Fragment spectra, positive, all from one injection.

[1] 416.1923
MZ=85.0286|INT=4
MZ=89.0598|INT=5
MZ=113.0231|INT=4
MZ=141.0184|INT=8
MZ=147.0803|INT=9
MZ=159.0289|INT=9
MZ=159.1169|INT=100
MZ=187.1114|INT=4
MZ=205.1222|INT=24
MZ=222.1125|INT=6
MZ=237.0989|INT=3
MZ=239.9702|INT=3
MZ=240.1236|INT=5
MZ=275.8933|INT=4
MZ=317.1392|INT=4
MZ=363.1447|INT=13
Ion C19H30NO9+, likely [M+NH4]+ of C19H26O9; structure open. Estimated probability 0.96. Collision energy 25.
Peaks:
363.1447 = C19H23O7+ loss of 2 H2O + NH3
240.1236 = C12H18NO4+ loss of C7H12O5
222.1125 = C12H16NO3+ loss of C7H14O6
205.1222 = C13H17O2+
159.1169 = C12H15+
159.0289 = C6H7O5+
147.0803 = C10H11O+
141.0184 = C6H5O4+
89.0598 = C4H9O2+
85.0286 = C4H5O2+

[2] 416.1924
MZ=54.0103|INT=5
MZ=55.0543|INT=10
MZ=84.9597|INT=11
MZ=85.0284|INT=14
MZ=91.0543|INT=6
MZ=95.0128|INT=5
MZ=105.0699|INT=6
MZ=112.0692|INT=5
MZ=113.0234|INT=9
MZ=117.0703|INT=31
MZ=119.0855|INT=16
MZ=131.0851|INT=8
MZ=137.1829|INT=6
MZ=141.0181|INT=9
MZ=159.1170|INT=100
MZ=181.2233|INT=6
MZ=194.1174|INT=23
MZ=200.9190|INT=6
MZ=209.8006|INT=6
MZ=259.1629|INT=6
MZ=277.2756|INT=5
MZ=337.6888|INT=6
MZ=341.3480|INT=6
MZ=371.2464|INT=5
Composition C19H30NO9+; not identified further. Estimated probability 1.00. Collision energy 60.
Peaks:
194.1174 = C11H16NO2+
159.1170 = C12H15+
141.0181 = C6H5O4+
131.0851 = C10H11+
119.0855 = C9H11+
117.0703 = C9H9+
113.0234 = C5H5O3+
105.0699 = C8H9+
95.0128 = C5H3O2+
91.0543 = C7H7+
85.0284 = C4H5O2+
55.0543 = C4H7+

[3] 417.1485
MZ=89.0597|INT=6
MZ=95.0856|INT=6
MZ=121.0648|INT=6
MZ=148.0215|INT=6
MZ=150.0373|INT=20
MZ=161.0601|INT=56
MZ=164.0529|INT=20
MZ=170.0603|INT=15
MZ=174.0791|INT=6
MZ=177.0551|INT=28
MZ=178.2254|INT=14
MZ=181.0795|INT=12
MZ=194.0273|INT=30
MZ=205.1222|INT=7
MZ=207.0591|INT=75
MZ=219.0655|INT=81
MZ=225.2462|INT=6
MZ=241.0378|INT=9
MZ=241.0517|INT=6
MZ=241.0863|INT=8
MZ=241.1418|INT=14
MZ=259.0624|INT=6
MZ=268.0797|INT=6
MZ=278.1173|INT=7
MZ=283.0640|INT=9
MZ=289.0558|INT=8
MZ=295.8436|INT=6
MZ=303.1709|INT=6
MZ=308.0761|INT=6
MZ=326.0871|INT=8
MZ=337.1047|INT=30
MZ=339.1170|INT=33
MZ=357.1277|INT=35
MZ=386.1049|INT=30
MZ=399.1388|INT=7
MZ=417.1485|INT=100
Ion C21H25N2O5S+, likely [M+H]+ of C21H24N2O5S; structure open. Likely class: Benzothiazepines. Estimated probability 0.94. Collision energy 25.
Peaks:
417.1485 = C21H25N2O5S+ (precursor)
399.1388 = C21H23N2O4S+ loss of H2O
357.1277 = C19H21N2O3S+ loss of C2H4O2
339.1170 = C19H19N2O2S+ loss of C2H6O3
303.1709 = C17H23N2O3+ loss of C4H2O2S
283.0640 = C13H15O5S+ loss of C8H10N2
278.1173 = C18H16NO2+ loss of C3H9NO3S
268.0797 = C16H14NOS+ loss of C5H11NO4
241.0378 = C13H7NO4+•
219.0655 = C12H11O4+ loss of C9H14N2OS
207.0591 = C10H11N2OS+
205.1222 = C13H17O2+
194.0273 = C9H8NO2S+
181.0795 = C9H13N2S+
177.0551 = C10H9O3+
170.0603 = C11H8NO+
164.0529 = C9H10NS+
161.0601 = C10H9O2+
150.0373 = C8H8NS+
148.0215 = C8H6NS+
121.0648 = C8H9O+
95.0856 = C7H11+

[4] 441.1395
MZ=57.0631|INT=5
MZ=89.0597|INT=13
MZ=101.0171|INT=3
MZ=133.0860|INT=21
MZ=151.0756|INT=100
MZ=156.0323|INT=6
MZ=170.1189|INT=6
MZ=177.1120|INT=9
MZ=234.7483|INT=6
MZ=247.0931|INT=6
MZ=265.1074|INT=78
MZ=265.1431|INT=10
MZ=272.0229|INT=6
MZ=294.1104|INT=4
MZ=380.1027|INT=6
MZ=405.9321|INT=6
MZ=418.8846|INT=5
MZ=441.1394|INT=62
Formula only (level 4): C20H24O11, [M+H]+. Collision energy 10.
Peaks:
441.1394 = C20H25O11+ (precursor)
265.1431 = C15H21O4+ loss of C5H4O7
265.1074 = C14H17O5+ loss of C6H8O6
177.1120 = C8H17O4+
151.0756 = C9H11O2+
133.0860 = C6H13O3+
89.0597 = C4H9O2+

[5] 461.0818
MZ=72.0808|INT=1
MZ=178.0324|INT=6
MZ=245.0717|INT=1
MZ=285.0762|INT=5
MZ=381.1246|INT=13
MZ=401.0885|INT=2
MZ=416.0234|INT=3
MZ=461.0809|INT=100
Ion C19H22N2NaO6S2+, likely [M+Na]+ of C19H22N2O6S2; structure open. Likely class: Benzothiazepines. Estimated probability 0.97. Collision energy 15.
Peaks:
461.0809 = C19H22N2NaO6S2+ (precursor)
416.0234 = C17H15NNaO6S2+ loss of C2H7N
381.1246 = C19H22N2NaO3S+ loss of SO3
72.0808 = C4H10N+

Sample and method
Organism listed for the study: Homo sapiens
Data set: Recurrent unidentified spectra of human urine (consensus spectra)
